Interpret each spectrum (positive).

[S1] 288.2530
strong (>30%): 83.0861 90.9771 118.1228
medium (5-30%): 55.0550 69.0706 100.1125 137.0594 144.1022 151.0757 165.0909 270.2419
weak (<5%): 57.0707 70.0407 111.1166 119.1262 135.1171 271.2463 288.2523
Peaks explained: 118.1228 C6H16NO+, 83.0861 C6H11+. Ion C16H34NO3+, likely [M+H]+ of C16H33NO3; structure open. Class: Fatty Acyls. Estimated probability 0.95. RT = 10.8 min

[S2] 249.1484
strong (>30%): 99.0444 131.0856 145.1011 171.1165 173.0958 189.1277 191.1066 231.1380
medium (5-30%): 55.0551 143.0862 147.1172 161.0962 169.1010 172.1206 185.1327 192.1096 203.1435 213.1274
Ion formula C15H21O3+; adduct and structure open. This ion alone may not settle the call. Estimated probability 0.94. RT = 6.5 min

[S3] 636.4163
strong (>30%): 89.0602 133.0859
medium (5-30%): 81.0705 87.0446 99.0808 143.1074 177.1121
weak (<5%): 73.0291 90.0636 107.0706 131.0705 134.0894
Fragments: 133.0859 C6H13O3+, 99.0808 C6H11O+, 89.0602 C4H9O2+, 87.0446 C4H7O2+. Ion C28H62NO14+, likely [M+NH4]+ of C28H58O14; structure open. Estimated probability 0.97. RT = 5.8 min

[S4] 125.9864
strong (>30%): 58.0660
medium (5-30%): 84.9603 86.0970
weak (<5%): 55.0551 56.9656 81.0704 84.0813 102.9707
Not annotated. RT = 12.1 min

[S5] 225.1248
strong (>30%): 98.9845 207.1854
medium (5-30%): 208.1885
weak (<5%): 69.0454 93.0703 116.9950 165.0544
Ion C9H22O4P+, likely [M+H]+ of C9H21O4P; structure open. Class: Organic phosphoric acids and derivatives. Estimated probability 0.97. RT = 9.5 min

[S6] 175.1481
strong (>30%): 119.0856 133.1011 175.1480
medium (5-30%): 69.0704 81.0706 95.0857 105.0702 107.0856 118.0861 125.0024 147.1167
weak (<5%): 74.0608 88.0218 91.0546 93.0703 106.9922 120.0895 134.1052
Fragments: 133.1011 C10H13+, 119.0856 C9H11+, 105.0702 C8H9+. Ion formula C13H19+; adduct and structure open. Estimated probability 1.00. RT = 11.0 min.
Possible structures for C13H20O [M+H-H2O]+ (probability): 2,5,5-trimethyl-1,3,6,7-tetrahydronaphthalen-2-ol, CC1(O)CC=C2C(=CCCC2(C)C)C1 (0.12) | CC1=CC2=CC(O)CC(C)(C)C2CC1 (in silico) (0.03) | none of these (0.85)

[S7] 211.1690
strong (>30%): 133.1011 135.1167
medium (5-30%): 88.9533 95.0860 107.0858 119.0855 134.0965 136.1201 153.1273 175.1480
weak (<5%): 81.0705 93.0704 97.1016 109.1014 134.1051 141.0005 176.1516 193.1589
Peaks explained: 175.1480 C13H19+, 153.1273 C10H17O+, 135.1167 C10H15+, 133.1011 C10H13+, 107.0858 C8H11+, 95.0860 C7H11+. Ion C13H23O2+, likely [M+H]+ of C13H22O2; structure open. Estimated probability 0.98. RT = 10.1 min

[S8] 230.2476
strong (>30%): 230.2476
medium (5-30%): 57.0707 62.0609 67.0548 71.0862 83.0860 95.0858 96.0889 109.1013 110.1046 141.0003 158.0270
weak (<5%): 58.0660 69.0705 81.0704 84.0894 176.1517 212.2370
Fragment formulas: 95.0858 C7H11+, 83.0860 C6H11+, 62.0609 C2H8NO+, 57.0707 C4H9+. Ion C14H32NO+, likely [M+H]+ of C14H31NO; structure open. Estimated probability 0.92. RT = 9.5 min

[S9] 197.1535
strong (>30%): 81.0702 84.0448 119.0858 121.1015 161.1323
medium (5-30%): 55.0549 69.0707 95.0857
Main product ions: 121.1015 C9H13+, 81.0702 C6H9+. Ion formula C12H21O2+; adduct and structure open. Estimated probability 1.00. RT = 8.9 min

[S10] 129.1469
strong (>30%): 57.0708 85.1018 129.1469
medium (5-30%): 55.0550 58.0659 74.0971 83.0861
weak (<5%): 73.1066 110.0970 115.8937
Unknown. RT = 20.7 min

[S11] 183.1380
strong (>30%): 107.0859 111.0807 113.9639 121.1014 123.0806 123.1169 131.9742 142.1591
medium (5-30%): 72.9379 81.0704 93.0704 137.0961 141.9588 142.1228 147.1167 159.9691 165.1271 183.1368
Assigned ions: 121.1014 C9H13+, 111.0807 C7H11O+, 107.0859 C8H11+. Ion C11H19O2+, likely [M+H]+ of C11H18O2; structure open. Estimated probability 0.95. RT = 7.9 min

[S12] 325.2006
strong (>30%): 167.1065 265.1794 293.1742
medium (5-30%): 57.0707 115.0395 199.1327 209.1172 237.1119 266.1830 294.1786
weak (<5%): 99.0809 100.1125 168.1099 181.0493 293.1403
Fragments: 293.1742 C17H25O4+, 265.1794 C16H25O3+. Ion C18H29O5+, likely [M+H]+ of C18H28O5; structure open. Estimated probability 0.91. RT = 13.3 min

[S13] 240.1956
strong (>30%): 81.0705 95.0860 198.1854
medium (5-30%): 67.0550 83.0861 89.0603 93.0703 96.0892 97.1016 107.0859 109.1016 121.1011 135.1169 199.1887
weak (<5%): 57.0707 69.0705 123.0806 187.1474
Fragments: 198.1854 C12H24NO+, 95.0860 C7H11+, 81.0705 C6H9+, 67.0550 C5H7+. Ion formula C14H26NO2+; adduct and structure open. Estimated probability 0.99. RT = 10.0 min

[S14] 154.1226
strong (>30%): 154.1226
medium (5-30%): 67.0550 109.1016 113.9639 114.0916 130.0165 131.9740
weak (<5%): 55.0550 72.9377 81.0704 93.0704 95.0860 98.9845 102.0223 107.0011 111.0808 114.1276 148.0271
Fragment formulas: 114.0916 C6H12NO+, 67.0550 C5H7+. Ion formula C9H16NO+; adduct and structure open. Estimated probability 0.97. RT = 6.0 min

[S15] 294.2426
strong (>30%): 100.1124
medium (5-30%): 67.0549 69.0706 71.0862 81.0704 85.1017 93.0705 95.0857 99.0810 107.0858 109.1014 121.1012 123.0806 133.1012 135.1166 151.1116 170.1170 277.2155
Ion formula C18H32NO2+; adduct and structure open. Estimated probability 1.00. RT = 7.2 min

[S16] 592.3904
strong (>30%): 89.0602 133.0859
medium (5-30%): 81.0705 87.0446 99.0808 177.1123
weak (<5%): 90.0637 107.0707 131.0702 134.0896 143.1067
Fragments: 133.0859 C6H13O3+, 89.0602 C4H9O2+. Ion C26H58NO13+, likely [M+NH4]+ of C26H54O13; structure open. Class: Organooxygen compounds. Estimated probability 0.96. RT = 5.6 min

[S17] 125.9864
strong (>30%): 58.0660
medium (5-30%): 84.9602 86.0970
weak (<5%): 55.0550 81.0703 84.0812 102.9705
Unassigned. RT = 8.5 min

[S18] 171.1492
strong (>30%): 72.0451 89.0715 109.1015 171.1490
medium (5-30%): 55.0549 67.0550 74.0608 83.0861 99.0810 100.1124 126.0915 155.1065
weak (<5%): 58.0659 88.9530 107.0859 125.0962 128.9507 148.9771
Fragment formulas: 109.1015 C8H13+, 100.1124 C6H14N+, 89.0715 C3H9N2O+, 74.0608 C3H8NO+, 72.0451 C3H6NO+, 67.0550 C5H7+. Ion C9H19N2O+, likely [M+H]+ of C9H18N2O; structure open. Estimated probability 0.91. RT = 6.1 min

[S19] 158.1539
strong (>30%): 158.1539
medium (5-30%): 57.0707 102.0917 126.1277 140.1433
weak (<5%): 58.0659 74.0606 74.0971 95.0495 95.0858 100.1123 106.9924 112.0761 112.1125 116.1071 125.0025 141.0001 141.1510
Main product ions: 140.1433 C9H18N+, 126.1277 C8H16N+, 102.0917 C5H12NO+, 95.0858 C7H11+, 74.0606 C3H8NO+, 57.0707 C4H9+. Ion C9H20NO+, likely [M+H]+ of C9H19NO; structure open. Estimated probability 0.95. RT = 9.6 min

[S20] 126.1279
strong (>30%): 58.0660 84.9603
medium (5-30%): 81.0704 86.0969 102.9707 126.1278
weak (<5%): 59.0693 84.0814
Ion formula C8H16N+; adduct and structure open. Possibly formed in the source. Estimated probability 0.97. RT = 7.5 min

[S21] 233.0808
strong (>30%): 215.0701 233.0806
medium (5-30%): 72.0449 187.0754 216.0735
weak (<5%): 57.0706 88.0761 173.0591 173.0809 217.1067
Assigned ions: 215.0701 C13H11O3+, 187.0754 C12H11O2+. Ion C13H13O4+, likely [M+H]+ of C13H12O4; structure open. Estimated probability 0.97. RT = 6.2 min

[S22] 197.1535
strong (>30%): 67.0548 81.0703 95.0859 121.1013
Ion formula C12H21O2+; adduct and structure open. Estimated probability 1.00. RT = 9.3 min

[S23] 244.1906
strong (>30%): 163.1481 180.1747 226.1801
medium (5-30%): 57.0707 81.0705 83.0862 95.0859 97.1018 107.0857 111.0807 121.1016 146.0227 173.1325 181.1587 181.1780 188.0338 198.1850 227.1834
Fragments: 226.1801 C13H24NO2+, 180.1747 C12H22N+, 163.1481 C12H19+. Ion C13H26NO3+, likely [M+H]+ of C13H25NO3; structure open. Class: Fatty Acyls. Estimated probability 0.96. RT = 8.3 min.
Possible structures for C13H25NO3 [M+H]+ (probability): 13-amino-13-oxotridecanoic acid, NC(=O)CCCCCCCCCCCC(=O)O (in silico) (0.21) | none of these (0.79)

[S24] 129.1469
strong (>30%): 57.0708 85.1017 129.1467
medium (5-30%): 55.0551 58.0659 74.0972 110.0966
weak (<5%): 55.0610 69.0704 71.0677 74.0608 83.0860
Not annotated. RT = 18.2 min

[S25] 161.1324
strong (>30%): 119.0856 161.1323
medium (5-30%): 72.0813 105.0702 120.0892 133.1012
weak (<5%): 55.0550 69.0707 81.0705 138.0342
Fragment formulas: 133.1012 C10H13+, 119.0856 C9H11+, 105.0702 C8H9+. Ion formula C12H17+; adduct and structure open. Estimated probability 1.00. RT = 9.1 min

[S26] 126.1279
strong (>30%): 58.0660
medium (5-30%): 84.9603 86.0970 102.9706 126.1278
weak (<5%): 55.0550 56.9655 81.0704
Ion formula C8H16N+; adduct and structure open. Possibly formed in the source. Estimated probability 0.97. RT = 7.9 min

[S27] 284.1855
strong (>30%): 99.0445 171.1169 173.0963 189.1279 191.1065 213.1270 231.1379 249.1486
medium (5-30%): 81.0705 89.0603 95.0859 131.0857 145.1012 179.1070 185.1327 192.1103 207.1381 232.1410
Main product ions: 231.1379 C15H19O2+, 191.1065 C12H15O2+, 171.1169 C13H15+. Ion C15H26NO4+, likely [M+NH4]+ of C15H22O4; structure open. Estimated probability 0.98. RT = 6.5 min

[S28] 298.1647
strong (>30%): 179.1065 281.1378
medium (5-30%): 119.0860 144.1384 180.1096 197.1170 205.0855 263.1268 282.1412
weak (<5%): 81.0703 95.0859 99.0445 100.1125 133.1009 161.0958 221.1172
Fragments: 281.1378 C15H21O5+, 263.1268 C15H19O4+, 205.0855 C12H13O3+, 179.1065 C11H15O2+. Ion formula C15H24NO5+; adduct and structure open. Estimated probability 1.00. RT = 6.9 min

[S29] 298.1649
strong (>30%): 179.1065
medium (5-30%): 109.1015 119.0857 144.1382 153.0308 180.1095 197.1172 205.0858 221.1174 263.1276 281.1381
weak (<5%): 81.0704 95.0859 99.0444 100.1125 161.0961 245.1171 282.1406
Main product ions: 281.1381 C15H21O5+, 263.1276 C15H19O4+, 205.0858 C12H13O3+, 179.1065 C11H15O2+. Ion C15H24NO5+, likely [M+NH4]+ of C15H20O5; structure open. Estimated probability 0.99. RT = 6.5 min

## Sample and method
Study organism: Water
Sample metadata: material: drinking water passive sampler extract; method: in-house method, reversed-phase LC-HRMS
